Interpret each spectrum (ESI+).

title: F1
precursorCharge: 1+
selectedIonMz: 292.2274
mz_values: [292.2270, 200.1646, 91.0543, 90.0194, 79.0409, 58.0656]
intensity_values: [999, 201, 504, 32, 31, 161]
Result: Main product ions: 200.1646 C11H22NO2+, 91.0543 C7H7+. C18H30NO2+; most likely C18H30NO2 as [M]+. No structure assigned. Likely class: Benzene and substituted derivatives. (p = 0.92). Elutes at 209 s.
Ranked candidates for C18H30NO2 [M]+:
- C[N+](C)(CCCCCCCCC(=O)O)Cc1ccccc1 (in silico) 13%
- something else 87%

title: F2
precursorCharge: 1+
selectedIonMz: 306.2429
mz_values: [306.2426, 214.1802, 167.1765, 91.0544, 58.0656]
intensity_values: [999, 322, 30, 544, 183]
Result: Assigned ions: 214.1802 C12H24NO2+, 91.0544 C7H7+, 58.0656 C3H8N+. C19H32NO2+; most likely C19H32NO2 as [M]+. No structure assigned. Likely class: Benzene and substituted derivatives. (p = 0.98). Elutes at 229 s.
Ranked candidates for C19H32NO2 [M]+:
- C[N+](C)(CCCCCCCCCC(=O)O)Cc1ccccc1 (in silico) 21%
- something else 79%

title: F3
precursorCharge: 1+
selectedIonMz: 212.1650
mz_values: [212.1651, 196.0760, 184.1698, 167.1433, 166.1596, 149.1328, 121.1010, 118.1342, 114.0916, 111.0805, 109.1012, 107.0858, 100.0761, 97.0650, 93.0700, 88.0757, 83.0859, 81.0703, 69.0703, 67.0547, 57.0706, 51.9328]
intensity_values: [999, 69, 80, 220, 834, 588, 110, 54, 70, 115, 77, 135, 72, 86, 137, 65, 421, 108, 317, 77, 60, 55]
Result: Fragment formulas: 166.1596 C11H20N+, 149.1328 C11H17+, 83.0859 C6H11+. Composition C12H22NO2+; not identified further. (p = 1.00). Elutes at 236 s.

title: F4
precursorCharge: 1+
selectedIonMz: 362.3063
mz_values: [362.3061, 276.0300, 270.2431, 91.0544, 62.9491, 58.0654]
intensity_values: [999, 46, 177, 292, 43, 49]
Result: Fragments: 270.2431 C16H32NO2+, 91.0544 C7H7+, 58.0654 C3H8N+. Composition C23H40NO2+; not identified further. (p = 1.00). Elutes at 247 s.

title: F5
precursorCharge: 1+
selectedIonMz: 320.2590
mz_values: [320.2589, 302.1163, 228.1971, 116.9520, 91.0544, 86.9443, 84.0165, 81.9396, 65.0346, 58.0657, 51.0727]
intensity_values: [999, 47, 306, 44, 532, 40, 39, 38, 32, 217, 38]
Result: Fragment formulas: 228.1971 C13H26NO2+, 91.0544 C7H7+. C20H34NO2+; most likely C20H34NO2 as [M]+. No structure assigned. Likely class: Benzene and substituted derivatives. (p = 0.92). Elutes at 249 s.
Ranked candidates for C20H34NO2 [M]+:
- C[N+](C)(CCCCCCCCCCC(=O)O)Cc1ccccc1 (in silico) 17%
- something else 83%

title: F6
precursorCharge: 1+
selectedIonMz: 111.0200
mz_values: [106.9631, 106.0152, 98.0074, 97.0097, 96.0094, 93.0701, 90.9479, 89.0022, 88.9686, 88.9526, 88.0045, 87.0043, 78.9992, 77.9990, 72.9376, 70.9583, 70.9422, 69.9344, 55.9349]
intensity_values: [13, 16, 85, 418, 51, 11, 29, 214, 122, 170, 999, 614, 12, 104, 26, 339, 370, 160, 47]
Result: No annotation. Elutes at 257 s.

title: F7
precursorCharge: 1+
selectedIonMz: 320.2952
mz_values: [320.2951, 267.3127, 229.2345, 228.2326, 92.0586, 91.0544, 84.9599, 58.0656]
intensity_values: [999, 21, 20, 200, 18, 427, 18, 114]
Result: Fragments: 228.2326 C14H30NO+, 91.0544 C7H7+, 58.0656 C3H8N+. C21H38NO+; most likely C21H38NO as [M]+. No structure assigned. Likely class: Benzene and substituted derivatives. (p = 0.95). Elutes at 269 s.
Ranked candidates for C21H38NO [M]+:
- benzyl-(12-hydroxydodecyl)-dimethylazanium, C[N+](C)(CCCCCCCCCCCCO)Cc1ccccc1 48%
- benzyl-(2-hydroxydodecyl)-dimethylazanium, CCCCCCCCCCC(O)C[N+](C)(C)Cc1ccccc1 12%
- benzyl-(11-hydroxydodecyl)-dimethylazanium, CC(O)CCCCCCCCCC[N+](C)(C)Cc1ccccc1 10%
- something else 30%

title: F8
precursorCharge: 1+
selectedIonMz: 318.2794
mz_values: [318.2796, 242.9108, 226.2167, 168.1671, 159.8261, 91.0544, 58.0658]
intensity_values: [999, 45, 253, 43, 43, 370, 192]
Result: Fragment formulas: 226.2167 C14H28NO+, 91.0544 C7H7+, 58.0658 C3H8N+. Composition C21H36NO+; not identified further. Likely class: Benzene and substituted derivatives. (p = 1.00). Elutes at 282 s.

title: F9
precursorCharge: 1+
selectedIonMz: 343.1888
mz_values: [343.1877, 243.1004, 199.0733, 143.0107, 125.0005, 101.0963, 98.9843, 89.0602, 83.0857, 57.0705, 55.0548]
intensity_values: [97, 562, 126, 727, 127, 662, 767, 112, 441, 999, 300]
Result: Fragments: 98.9843 H4O4P+, 57.0705 C4H9+. C14H32O7P+; most likely C14H31O7P as [M+H]+. No structure assigned. Likely class: Organic phosphoric acids and derivatives. (p = 0.97). Elutes at 283 s.
Ranked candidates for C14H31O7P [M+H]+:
- bis(2-butoxyethyl) 2-hydroxyethyl phosphate, CCCCOCCOP(=O)(OCCO)OCCOCCCC 30%
- CCCCOCCOCCOP(=O)(O)OCCOCCCC (in silico) 11%
- something else 59%

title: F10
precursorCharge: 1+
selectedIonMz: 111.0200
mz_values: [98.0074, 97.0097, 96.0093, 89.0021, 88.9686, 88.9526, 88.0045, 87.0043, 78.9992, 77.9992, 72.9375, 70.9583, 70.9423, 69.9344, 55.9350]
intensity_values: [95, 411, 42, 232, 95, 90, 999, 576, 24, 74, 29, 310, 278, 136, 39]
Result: Unassigned. Elutes at 287 s.

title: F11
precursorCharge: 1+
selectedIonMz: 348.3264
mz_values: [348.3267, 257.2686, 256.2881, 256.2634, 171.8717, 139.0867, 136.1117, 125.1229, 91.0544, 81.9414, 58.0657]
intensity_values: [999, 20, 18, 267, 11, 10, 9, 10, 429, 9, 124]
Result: Composition C23H42NO+; not identified further. Likely class: Benzene and substituted derivatives. (p = 1.00). Elutes at 305 s.

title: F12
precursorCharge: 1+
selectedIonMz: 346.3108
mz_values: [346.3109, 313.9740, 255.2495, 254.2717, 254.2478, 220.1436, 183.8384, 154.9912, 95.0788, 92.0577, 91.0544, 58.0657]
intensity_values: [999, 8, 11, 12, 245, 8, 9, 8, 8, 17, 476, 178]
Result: Peaks explained: 254.2478 C16H32NO+, 91.0544 C7H7+, 58.0657 C3H8N+. C23H40NO+; most likely C23H40NO as [M]+. No structure assigned. Likely class: Benzene and substituted derivatives. (p = 0.96). Elutes at 313 s.
Ranked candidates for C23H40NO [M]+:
- CC(=O)CCCCCCCCCCCC[N+](C)(C)Cc1ccccc1 56%
- something else 44%

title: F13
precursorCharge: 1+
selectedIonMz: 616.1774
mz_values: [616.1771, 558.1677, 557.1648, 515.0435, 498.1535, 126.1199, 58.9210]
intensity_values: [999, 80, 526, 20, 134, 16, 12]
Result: Unassigned. Elutes at 322 s.

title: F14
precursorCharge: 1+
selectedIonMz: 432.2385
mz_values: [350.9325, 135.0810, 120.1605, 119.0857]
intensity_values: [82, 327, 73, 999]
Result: Main product ions: 135.0810 C9H11O+, 119.0857 C9H11+. Composition C24H34NO6+; not identified further. (p = 0.95). Elutes at 334 s.

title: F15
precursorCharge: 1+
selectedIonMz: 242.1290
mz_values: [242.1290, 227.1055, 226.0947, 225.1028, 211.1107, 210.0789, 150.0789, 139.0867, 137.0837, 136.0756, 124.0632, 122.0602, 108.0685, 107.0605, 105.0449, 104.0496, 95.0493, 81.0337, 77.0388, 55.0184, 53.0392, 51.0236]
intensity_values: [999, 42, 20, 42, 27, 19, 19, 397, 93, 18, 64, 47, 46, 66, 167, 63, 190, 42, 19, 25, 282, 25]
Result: C14H16N3O+; most likely C14H15N3O as [M+H]+. No structure assigned. Likely class: Benzene and substituted derivatives. (p = 0.97). Elutes at 337 s.
Ranked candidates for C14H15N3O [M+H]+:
- 2-methoxy-5-methyl-4-phenyldiazenylaniline, COc1cc(N=Nc2ccccc2)c(C)cc1N 46%
- 5-methoxy-2-methyl-4-phenyldiazenylaniline, COc1cc(N)c(C)cc1N=Nc1ccccc1 9%
- 5-methoxy-2-methyl-3-phenyldiazenylaniline, COc1cc(N)c(C)c(N=Nc2ccccc2)c1 4%
- something else 41%

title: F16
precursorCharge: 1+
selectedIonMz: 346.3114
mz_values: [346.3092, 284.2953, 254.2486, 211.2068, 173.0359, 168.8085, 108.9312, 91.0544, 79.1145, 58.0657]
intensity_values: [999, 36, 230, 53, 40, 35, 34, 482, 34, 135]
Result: Fragments: 254.2486 C16H32NO+, 91.0544 C7H7+, 58.0657 C3H8N+. C23H40NO+; most likely C23H40NO as [M]+. No structure assigned. Likely class: Benzene and substituted derivatives. (p = 0.94). Elutes at 344 s.
Ranked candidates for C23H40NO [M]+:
- CC(=O)CCCCCCCCCCCC[N+](C)(C)Cc1ccccc1 30%
- something else 70%

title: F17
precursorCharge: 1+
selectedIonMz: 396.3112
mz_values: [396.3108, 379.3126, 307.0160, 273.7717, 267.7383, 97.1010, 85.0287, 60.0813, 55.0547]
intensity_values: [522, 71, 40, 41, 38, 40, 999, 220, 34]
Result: Assigned ions: 97.1010 C7H13+, 85.0287 C4H5O2+, 60.0813 C3H10N+. Composition C23H42NO4+; not identified further. Likely class: Fatty Acyls. (p = 1.00). Elutes at 353 s.

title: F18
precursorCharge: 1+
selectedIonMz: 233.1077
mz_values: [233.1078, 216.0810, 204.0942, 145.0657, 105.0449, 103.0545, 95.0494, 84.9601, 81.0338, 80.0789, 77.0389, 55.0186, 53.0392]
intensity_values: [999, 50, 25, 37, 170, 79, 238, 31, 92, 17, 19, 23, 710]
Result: Peaks explained: 216.0810 C16H10N+, 105.0449 C6H5N2+, 103.0545 C8H7+, 53.0392 C4H5+. C16H13N2+; most likely C16H12N2 as [M+H]+. No structure assigned. (p = 0.92). Elutes at 356 s.
Ranked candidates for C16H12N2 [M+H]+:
- naphthalen-1-yl(phenyl)diazene, c1ccc(N=Nc2cccc3ccccc23)cc1 8%
- naphthalen-2-yl(phenyl)diazene, c1ccc(N=Nc2ccc3ccccc3c2)cc1 3%
- something else 89%

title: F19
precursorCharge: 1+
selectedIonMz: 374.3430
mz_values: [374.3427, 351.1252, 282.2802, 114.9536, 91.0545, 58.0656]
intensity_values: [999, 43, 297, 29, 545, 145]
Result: Fragments: 282.2802 C18H36NO+, 91.0545 C7H7+. C25H44NO+; most likely C25H44NO as [M]+. No structure assigned. Likely class: Benzene and substituted derivatives. (p = 0.97). Elutes at 357 s.
Ranked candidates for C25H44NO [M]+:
- benzyl-hexadecanoyl-dimethylazanium, CCCCCCCCCCCCCCCC(=O)[N+](C)(C)Cc1ccccc1 16%
- CC(=O)CCCCCCCCCCCCCC[N+](C)(C)Cc1ccccc1 (in silico) 14%
- something else 70%

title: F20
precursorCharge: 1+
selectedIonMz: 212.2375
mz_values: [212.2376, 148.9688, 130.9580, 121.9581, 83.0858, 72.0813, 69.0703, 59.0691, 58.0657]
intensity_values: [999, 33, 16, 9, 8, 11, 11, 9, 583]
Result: Composition C14H30N+; not identified further. (p = 0.99). Elutes at 371 s.

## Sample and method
Sample origin: Mus musculus
Mass spectrometer: Q Exactive
Extract: methanol-water (1:1)
Method: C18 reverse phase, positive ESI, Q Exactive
Material: uterus
Sex: female
Data set: ABX 3D Mouse Plates 17-21
Accession: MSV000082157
